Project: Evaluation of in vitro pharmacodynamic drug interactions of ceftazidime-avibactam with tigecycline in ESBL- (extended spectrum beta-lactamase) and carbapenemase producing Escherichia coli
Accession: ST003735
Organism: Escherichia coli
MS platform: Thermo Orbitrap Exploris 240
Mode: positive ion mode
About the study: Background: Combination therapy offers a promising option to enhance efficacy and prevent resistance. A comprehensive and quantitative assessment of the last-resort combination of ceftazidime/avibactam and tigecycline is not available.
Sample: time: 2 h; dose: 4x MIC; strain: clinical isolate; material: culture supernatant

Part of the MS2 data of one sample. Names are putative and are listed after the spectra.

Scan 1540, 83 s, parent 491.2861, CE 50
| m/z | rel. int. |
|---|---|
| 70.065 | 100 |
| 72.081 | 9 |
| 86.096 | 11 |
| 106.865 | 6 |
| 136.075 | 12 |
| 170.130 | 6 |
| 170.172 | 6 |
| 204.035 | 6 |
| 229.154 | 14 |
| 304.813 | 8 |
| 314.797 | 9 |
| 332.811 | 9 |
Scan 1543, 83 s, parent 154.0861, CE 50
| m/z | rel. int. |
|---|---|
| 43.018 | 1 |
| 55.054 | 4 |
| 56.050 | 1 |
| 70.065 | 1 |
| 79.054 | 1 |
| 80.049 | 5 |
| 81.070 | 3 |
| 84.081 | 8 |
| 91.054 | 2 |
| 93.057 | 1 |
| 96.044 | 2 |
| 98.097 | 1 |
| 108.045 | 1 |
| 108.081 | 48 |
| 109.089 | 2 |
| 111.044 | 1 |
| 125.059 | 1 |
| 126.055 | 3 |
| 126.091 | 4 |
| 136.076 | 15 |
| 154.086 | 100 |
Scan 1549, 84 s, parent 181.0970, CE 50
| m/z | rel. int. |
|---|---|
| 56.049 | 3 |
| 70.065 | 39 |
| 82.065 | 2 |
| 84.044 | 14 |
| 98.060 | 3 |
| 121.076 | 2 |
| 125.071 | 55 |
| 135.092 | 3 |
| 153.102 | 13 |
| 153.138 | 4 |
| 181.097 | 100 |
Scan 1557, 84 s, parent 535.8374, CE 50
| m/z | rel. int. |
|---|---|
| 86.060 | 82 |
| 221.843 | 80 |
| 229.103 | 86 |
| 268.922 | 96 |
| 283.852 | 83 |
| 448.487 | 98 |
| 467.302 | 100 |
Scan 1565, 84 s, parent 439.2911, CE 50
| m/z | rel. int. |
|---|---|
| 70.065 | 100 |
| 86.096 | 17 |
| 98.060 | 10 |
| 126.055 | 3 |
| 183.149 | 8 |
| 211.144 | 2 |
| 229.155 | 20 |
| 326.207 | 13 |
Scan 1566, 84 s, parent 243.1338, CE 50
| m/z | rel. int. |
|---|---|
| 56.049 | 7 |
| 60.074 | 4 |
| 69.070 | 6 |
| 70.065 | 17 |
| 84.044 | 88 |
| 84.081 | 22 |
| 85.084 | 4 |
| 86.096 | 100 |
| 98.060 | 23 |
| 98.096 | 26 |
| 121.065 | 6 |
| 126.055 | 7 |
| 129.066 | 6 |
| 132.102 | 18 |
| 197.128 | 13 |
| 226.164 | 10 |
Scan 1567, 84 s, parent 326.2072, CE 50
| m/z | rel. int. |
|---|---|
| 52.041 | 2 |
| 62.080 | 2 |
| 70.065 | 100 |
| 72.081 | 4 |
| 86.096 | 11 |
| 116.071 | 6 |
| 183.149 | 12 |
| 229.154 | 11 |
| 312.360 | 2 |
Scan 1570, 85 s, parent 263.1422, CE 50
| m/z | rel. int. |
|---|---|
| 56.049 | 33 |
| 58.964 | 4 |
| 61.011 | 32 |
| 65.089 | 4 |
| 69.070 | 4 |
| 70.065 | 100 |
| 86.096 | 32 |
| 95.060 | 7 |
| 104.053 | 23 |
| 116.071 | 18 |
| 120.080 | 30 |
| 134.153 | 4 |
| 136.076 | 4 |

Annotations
1540 (491.2861): C25H39N4O6+; most likely C25H38N4O6 as [M+H]+. No structure assigned.
Peaks:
70.065 C4H8N+
72.081 C4H10N+
86.096 C5H12N+
136.075 C8H10NO+
229.154 C11H21N2O3+
Chance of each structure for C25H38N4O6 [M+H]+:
CC(C)CC(NC(=O)C(N)C(C)C)C(=O)N1CCCC1C(=O)NC(Cc1ccc(O)cc1)C(=O)O (in silico) (7%)
CCC(C)C(NC(=O)C(N)C(C)C)C(=O)N1CCCC1C(=O)NC(Cc1ccc(O)cc1)C(=O)O (in silico) (5%)
other (88%)
1543 (154.0861): Ion formula C8H12NO2+; adduct and structure open.
Peaks:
55.054 C4H7+
80.049 C5H6N+
81.070 C6H9+
84.081 C5H10N+
108.081 C7H10N+
126.055 C6H8NO2+
126.091 C7H12NO+
136.076 C8H10NO+
154.086 precursor
Chance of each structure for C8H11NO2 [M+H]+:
3-pyrrolidin-1-yl-2H-furan-5-one, O=C1C=C(N2CCCC2)CO1 (12%)
other (88%)
1549 (181.0970): Ion formula C9H13N2O2+; adduct and structure open.
Peaks:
56.049 C3H6N+
70.065 C4H8N+
84.044 C4H6NO+
98.060 C5H8NO+
125.071 C6H9N2O+
135.092 C8H11N2+
153.102 C8H13N2O+
181.097 precursor
1557 (535.8374): No confident match or formula.
1565 (439.2911): C22H39N4O5+; most likely C22H38N4O5 as [M+H]+. No structure assigned. Class: Polypeptides.
Peaks:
70.065 C4H8N+
86.096 C5H12N+
98.060 C5H8NO+
183.149 C10H19N2O+
229.155 C11H21N2O3+
326.207 C16H28N3O4+
Chance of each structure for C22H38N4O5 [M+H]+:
CC(C)CC(N)C(=O)N1CCCC1C(=O)N1CCCC1C(=O)NC(CC(C)C)C(=O)O (4%)
CCC(C)C(NC(=O)C1CCCN1C(=O)C1CCCN1C(=O)C(N)CC(C)C)C(=O)O (in silico) (4%)
CCC(C)C(N)C(=O)N1CCCC1C(=O)N1CCCC1C(=O)NC(C(=O)O)C(C)CC (in silico) (3%)
CCC(C)C(N)C(=O)N1CCCC1C(=O)N1CCCC1C(=O)NC(CC(C)C)C(=O)O (in silico) (3%)
other (86%)
1566 (243.1338): Ion formula C11H19N2O4+; adduct and structure open. Class: Carboxylic acids and derivatives.
Peaks:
56.049 C3H6N+
69.070 C5H9+
70.065 C4H8N+
84.044 C4H6NO+
84.081 C5H10N+
86.096 C5H12N+
98.060 C5H8NO+
98.096 C6H12N+
121.065 C8H9O+
126.055 C6H8NO2+
129.066 C5H9N2O2+
132.102 C6H14NO2+
197.128 C10H17N2O2+
1567 (326.2072): C16H28N3O4+; most likely C16H27N3O4 as [M+H]+. No structure assigned.
Peaks:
70.065 C4H8N+
86.096 C5H12N+
116.071 C5H10NO2+
183.149 C10H19N2O+
229.154 C11H21N2O3+
Chance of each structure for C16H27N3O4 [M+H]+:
Pro-Ile-Pro, CCC(C)C(NC(=O)C1CCCN1)C(=O)N1CCCC1C(=O)O (16%)
Ile-Pro-Pro, CCC(C)C(N)C(=O)N1CCCC1C(=O)N1CCCC1C(=O)O (8%)
Pro-Leu-Pro, CC(C)CC(NC(=O)C1CCCN1)C(=O)N1CCCC1C(=O)O (7%)
other (69%)
1570 (263.1422): C11H23N2O3S+; most likely C11H22N2O3S as [M+H]+. No structure assigned. Class: Carboxylic acids and derivatives.
Peaks:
56.049 C3H6N+
61.011 C2H5S+
70.065 C4H8N+
86.096 C5H12N+
95.060 C5H7N2+
104.053 C4H10NS+
116.071 C5H10NO2+
120.080 C8H10N+
136.076 C8H10NO+
Chance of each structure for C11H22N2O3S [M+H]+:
methionylisoleucine, CCC(C)C(NC(=O)C(N)CCSC)C(=O)O (42%)
other (58%)
